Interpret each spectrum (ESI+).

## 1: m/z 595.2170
large (> 25 %): 167.0702 [C9H11O3+], 181.0494 [C9H9O4+], 385.1272 [C21H21O7+], 416.1463 [C22H24O8+•]
small (≤ 25 %): 107.0490 [C7H7O+], 148.0520 [C9H8O2+•], 205.0861 [C12H13O3+], 235.0958 [C13H15O4+], 398.1352 [C22H22O7+•], 417.1515
Assignment: Ion formula C32H35O11+; adduct and structure open. Another ion of the same compound would help confirm this. Estimated probability 0.94. Observed at 252 s.

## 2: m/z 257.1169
large (> 25 %): 213.0909 [C14H13O2+ loss of C2H4O], 257.1170 [C16H17O3+ (precursor)]
small (≤ 25 %): 131.0491 [C9H7O+], 145.1010 [C11H13+], 159.1166 [C12H15+ loss of C4H2O3], 171.1168 [C13H15+ loss of C3H2O3], 185.1323 [C14H17+ loss of C2O3], 214.0944, 239.1064 [C16H15O2+ loss of H2O], 239.1796
Assignment: Ion formula C16H17O3+; adduct and structure open. Estimated probability 1.00. Observed at 248 s.

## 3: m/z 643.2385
large (> 25 %): 167.0702 [C9H11O3+], 181.0492 [C9H9O4+], 417.1541 [C22H25O8+]
small (≤ 25 %): 168.0739, 173.0596 [C11H9O2+], 191.0701 [C11H11O3+], 205.0865 [C12H13O3+], 233.0819, 235.0975, 387.1436 [C21H23O7+]
Assignment: Ion C33H39O13+, likely [M+H]+ of C33H38O13; structure open. Class: Furanoid lignans. Estimated probability 0.92. Observed at 250 s.

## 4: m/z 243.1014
large (> 25 %): 243.1014 [C15H15O3+ (precursor)]
small (≤ 25 %): 157.1012 [C12H13+ loss of C3H2O3], 159.0441 [C10H7O2+ loss of C5H8O], 159.1169 [C12H15+ loss of C3O3], 169.1012 [C13H13+ loss of C2H2O3], 173.0594 [C11H9O2+ loss of C4H6O], 187.1116 [C13H15O+ loss of C2O2], 197.0961 [C14H13O+ loss of CH2O2], 215.1067 [C14H15O2+ loss of CO], 225.0910 [C15H13O2+ loss of H2O]
Assignment: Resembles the [M+H]+ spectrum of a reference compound (C=C1C(=O)OC2C1CC=C(C)C1C(=O)C=C(CO)C12, m/z 261.1121); the precursor differs by -H2O. Ion formula C15H15O3+. The scaffold is a hypothesis. Observed at 237 s.

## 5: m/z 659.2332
large (> 25 %): 181.0494 [C9H9O4+]
small (≤ 25 %): 167.0698 [C9H11O3+], 221.0813 [C12H13O4+], 233.0815 [C13H13O4+], 235.0961 [C13H15O4+], 261.0767 [C14H13O5+], 279.0879, 385.1296, 403.1402, 415.1376 [C22H23O8+]
Assignment: Ion C33H39O14+, likely [M+H]+ of C33H38O14; structure open. Class: Furanoid lignans. Estimated probability 0.97. Observed at 238 s.

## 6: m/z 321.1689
large (> 25 %): 159.1169 [C12H15+], 187.1482 [C14H19+], 215.1429 [C15H19O+], 217.1228 [C14H17O2+], 233.1537 [C15H21O2+ loss of C3H4O3], 275.1641 [C17H23O3+ loss of CH2O2], 321.1692 [C18H25O5+ (precursor)]
small (≤ 25 %): 131.0854 [C10H11+], 145.1008 [C11H13+], 257.1537 [C17H21O2+ loss of CH2O2 + H2O]
Assignment: Ion C18H25O5+, likely [M+H]+ of C18H24O5; structure open. Estimated probability 0.76. Observed at 242 s.

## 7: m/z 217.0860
large (> 25 %): 156.0569 [C11H8O+•], 199.1479, 217.0861 [C13H13O3+ (precursor)]
small (≤ 25 %): 105.0697 [C8H9+], 143.0856 [C11H11+ loss of C2H2O3], 157.1010, 159.1169, 171.1169, 184.0513 [C12H8O2+•], 202.0623 [C12H10O3+•]
Assignment: Ion formula C13H13O3+; adduct and structure open. Estimated probability 0.96. Observed at 252 s.

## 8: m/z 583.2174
large (> 25 %): 137.0598 [C8H9O2+], 167.0702 [C9H11O3+], 181.0495 [C9H9O4+]
small (≤ 25 %): 107.0491 [C7H7O+], 151.0395 [C8H7O3+], 191.0696 [C11H11O3+], 207.0657 [C11H11O4+], 209.0797, 225.0761 [C11H13O5+], 327.1223 [C19H19O5+]
Assignment: Ion formula C31H35O11+; adduct and structure open. Estimated probability 0.98. Observed at 253 s.

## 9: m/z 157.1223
large (> 25 %): 55.0547 [C4H7+], 69.0702 [C5H9+ loss of C4H8O2], 83.0492 [C5H7O+ loss of C4H10O], 93.0699 [C7H9+ loss of C2H8O2], 95.0855 [C7H11+ loss of C2H6O2], 97.0648 [C6H9O+ loss of C3H8O], 97.1012 [C7H13+ loss of C2H4O2], 139.1117 [C9H15O+ loss of H2O], 157.1221 [C9H17O2+ (precursor)]
small (≤ 25 %): 79.0544 [C6H7+ loss of C3H10O2]
Assignment: Ion C9H17O2+, likely [M+H]+ of C9H16O2; structure open. Estimated probability 0.72. Observed at 242 s.

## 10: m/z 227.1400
large (> 25 %): 171.0804 [C12H11O+ loss of C4H8], 227.1436 [C16H19O+ (precursor)]
small (≤ 25 %): 81.0701 [C6H9+], 133.0647 [C9H9O+ loss of C7H10], 143.0858 [C11H11+ loss of C5H8O], 147.0805 [C10H11O+ loss of C6H8], 157.1015 [C12H13+ loss of C4H6O], 171.1174 [C13H15+ loss of C3H4O], 185.0962 [C13H13O+ loss of C3H6], 185.1329 [C14H17+ loss of C2H2O]
Assignment: Ion formula C16H19O+; adduct and structure open. Estimated probability 0.91. Observed at 254 s.

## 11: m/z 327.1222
large (> 25 %): 121.0645 [C8H9O+], 151.0389 [C8H7O3+], 165.0546 [C9H9O3+], 299.1272 [C18H19O4+ loss of CO], 327.1227 [C19H19O5+ (precursor)]
small (≤ 25 %): 91.0542 [C7H7+], 119.0490 [C8H7O+], 137.0597 [C8H9O2+], 249.0908 [C17H13O2+ loss of C2H6O3], 277.0847
Assignment: Ion formula C19H19O5+; adduct and structure open. Estimated probability 1.00. Observed at 247 s.

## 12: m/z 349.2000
large (> 25 %): 349.1989 [C20H29O5+ (precursor)]
small (≤ 25 %): 107.0856 [C8H11+], 167.1068 [C10H15O2+], 202.0943, 257.1905 [C18H25O+ loss of C2H4O4], 267.1736 [C19H23O+ loss of CH6O4], 285.1846 [C19H25O2+ loss of CH2O2 + H2O], 303.1941, 330.1779, 331.1895 [C20H27O4+ loss of H2O]
Assignment: Ion formula C20H29O5+; adduct and structure open. Estimated probability 1.00. Observed at 238 s.

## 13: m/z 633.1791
large (> 25 %): 471.1261 [C22H24NaO10+]
small (≤ 25 %): 177.0546 [C10H9O3+], 199.0367 [C10H8NaO3+], 263.0531 [C11H12NaO6+], 295.0791, 344.3099, 439.0998 [C21H20NaO9+], 453.8233, 472.1292, 633.1804 [C28H34NaO15+ (precursor)]
Assignment: Ion C28H34NaO15+, likely [M+Na]+ of C28H34O15; structure open. Estimated probability 0.98. Observed at 236 s.
Structure candidates for C28H34O15 [M+Na]+, most likely first: COC(=O)CC1C(C(=O)OC)=COC(OC2OC(CO)C(O)C(O)C2O)C1=CCOC(=O)C=Cc1ccc(O)c(OC)c1 (in silico): 0.15; other: 0.85

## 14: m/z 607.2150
large (> 25 %): 410.1338 [C21H23NaO7+•], 607.2155 [C31H36NaO11+ (precursor)]
small (≤ 25 %): 175.0366 [C8H8NaO3+], 189.0523 [C9H10NaO3+], 232.0706 [C11H13NaO4+•], 377.0999 [C20H18NaO6+], 380.1228 [C20H21NaO6+•], 392.1231 [C21H21NaO6+•], 395.1101 [C20H20NaO7+], 411.1384
Assignment: Ion C31H36NaO11+, likely [M+Na]+ of C31H36O11; structure open. Class: 2-arylbenzofuran flavonoids. Estimated probability 0.96. Observed at 234 s.
Structure candidates for C31H36O11 [M+Na]+, most likely first: buddlenol B, COc1cc(C(O)C(CO)Oc2c(OC)cc(C3Oc4c(OC)cc(C=CCO)cc4C3CO)cc2OC)ccc1O: 0.47; other: 0.53

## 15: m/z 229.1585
large (> 25 %): 147.0806 [C10H11O+ loss of C6H10], 171.1165 [C13H15+ loss of C3H6O], 211.1483 [C16H19+ loss of H2O], 229.1589 [C16H21O+ (precursor)]
small (≤ 25 %): 107.0491 [C7H7O+], 145.1008 [C11H13+ loss of C5H8O], 159.0806 [C11H11O+ loss of C5H10], 169.1013 [C13H13+ loss of C3H8O], 173.0966 [C12H13O+ loss of C4H8], 210.1487
Assignment: Ion formula C16H21O+; adduct and structure open. Estimated probability 1.00. Observed at 241 s.

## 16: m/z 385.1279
large (> 25 %): 307.0957 [C19H15O4+ loss of C2H6O3], 385.1271 [C21H21O7+ (precursor)]
small (≤ 25 %): 153.0547 [C8H9O3+], 265.0854 [C17H13O3+], 267.1012 [C17H15O3+], 279.1005, 295.0957 [C18H15O4+ loss of C3H6O3], 323.0908 [C19H15O5+ loss of C2H6O2], 325.1065 [C19H17O5+ loss of C2H4O2], 355.1177 [C20H19O6+ loss of CH2O]
Assignment: Ion formula C21H21O7+; adduct and structure open. Estimated probability 1.00. Observed at 252 s.

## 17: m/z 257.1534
large (> 25 %): 171.1166 [C13H15+ loss of C4H6O2], 211.1478 [C16H19+ loss of CH2O2], 257.1532 [C17H21O2+ (precursor)]
small (≤ 25 %): 131.0854 [C10H11+], 145.1009 [C11H13+], 169.1014 [C13H13+ loss of C4H8O2], 173.0961 [C12H13O+ loss of C5H8O], 183.1167 [C14H15+ loss of C3H6O2], 239.1425 [C17H19O+ loss of H2O], 239.1799
Assignment: Ion formula C17H21O2+; adduct and structure open. Estimated probability 0.99. Observed at 244 s.

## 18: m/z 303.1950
large (> 25 %): 257.1903 [C18H25O+ loss of CH2O2], 303.1942 [C19H27O3+ (precursor)]
small (≤ 25 %): 95.0854 [C7H11+], 107.0854 [C8H11+], 131.0851 [C10H11+], 137.0598 [C8H9O2+], 149.0965 [C10H13O+], 175.0754 [C11H11O2+], 271.0970, 285.1833
Assignment: Ion formula C19H27O3+; adduct and structure open. Estimated probability 0.99. Observed at 241 s.
Structure candidates for C19H26O3 [M+H]+, most likely first: CC1(C(=O)O)CCCC2(C)C3=CCC4CC3(CCC12)CC4=O: 0.18; other: 0.82

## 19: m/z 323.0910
large (> 25 %): 55.0183 [C3H3O+], 121.0284 [C7H5O2+], 207.0803 [C15H11O+], 249.0910 [C17H13O2+ loss of C2H2O3], 252.0779 [C16H12O3+•], 267.1011 [C17H15O3+ loss of C2O2], 295.0961 [C18H15O4+ loss of CO], 323.0915 [C19H15O5+ (precursor)]
small (≤ 25 %): 224.0833 [C15H12O2+•], 280.0722 [C17H12O4+•]
Assignment: Ion formula C19H15O5+; adduct and structure open. Estimated probability 0.99. Observed at 245 s.

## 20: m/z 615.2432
large (> 25 %): 167.0703 [C9H11O3+], 177.0549 [C10H9O3+], 181.0503 [C9H9O4+], 191.0703 [C11H11O3+], 209.0804 [C11H13O4+]
small (≤ 25 %): 131.0484 [C9H7O+], 137.0590 [C8H9O2+], 189.0905 [C12H13O2+], 221.0800 [C12H13O4+], 389.1591 [C21H25O7+]
Assignment: Ion C32H39O12+, likely [M+H]+ of C32H38O12; structure open. Class: Furanoid lignans. Estimated probability 0.91. Observed at 242 s.
Structure candidates for C32H38O12 [M+H]+, most likely first: buddlenol C, COc1cc(C(O)C(CO)Oc2c(OC)cc(C3OCC4C(c5cc(OC)c(O)c(OC)c5)OCC34)cc2OC)ccc1O: 0.18; other: 0.82

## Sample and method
Source given for the study: C57BL/6N
MS platform: Q Exactive
Method: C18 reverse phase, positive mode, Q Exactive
Latitude and longitude as deposited: 42.06 N, 87.67 W
Extract: methanol-water (1:1)
Material: rodent bedding
Time: surgery
Study: ONR Primary - Stool
Repository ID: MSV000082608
